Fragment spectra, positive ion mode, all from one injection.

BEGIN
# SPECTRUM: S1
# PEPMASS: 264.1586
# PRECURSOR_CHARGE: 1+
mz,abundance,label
54.0681,2,
93.0698,2,C7H9+
102.0913,8,C5H12NO+
124.0637,2,
144.8319,2,
179.0678,5,
202.1218,28,C13H16NO+ loss of C2H6O2
220.1328,4,C13H18NO2+ loss of C2H4O
234.2664,2,
264.1587,100,C15H22NO3+ precursor
END
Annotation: Composition C15H22NO3+; not identified further. (p = 0.99). It comes off at 2.7 min.

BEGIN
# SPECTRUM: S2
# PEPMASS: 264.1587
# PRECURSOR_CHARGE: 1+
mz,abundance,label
82.0653,5,C5H8N+
84.9599,5,
100.0755,26,C5H10NO+
107.0489,8,C7H7O+
123.0438,22,C7H7O2+
147.0435,7,C9H7O2+
151.0631,19,C8H9NO2+•
165.0543,9,C9H9O3+ loss of C6H13N
176.1072,24,C11H14NO+ loss of C4H8O2
218.1173,30,C13H16NO2+ loss of C2H6O
222.1131,16,C12H16NO3+ loss of C3H6
264.1588,100,C15H22NO3+ precursor
END
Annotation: Composition C15H22NO3+; not identified further. (p = 0.99). It comes off at 3.2 min.

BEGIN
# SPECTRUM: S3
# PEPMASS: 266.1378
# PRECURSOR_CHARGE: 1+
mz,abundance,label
64.0764,5,
71.0858,10,C5H11+
115.0888,6,
115.1514,6,
168.0650,63,C8H10NO3+ loss of C6H10O
172.8892,8,
194.1158,7,
196.1585,7,
266.1385,100,C14H20NO4+ precursor
END
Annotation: Composition C14H20NO4+; not identified further. (p = 0.96). It comes off at 2.8 min.

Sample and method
Sample origin: Mus musculus
Mass spectrometer: Q Exactive
Preparation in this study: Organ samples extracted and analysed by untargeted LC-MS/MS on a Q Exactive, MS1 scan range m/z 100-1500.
Sex: female
Data set: ABX 3D Mouse Plates 22-28
Repository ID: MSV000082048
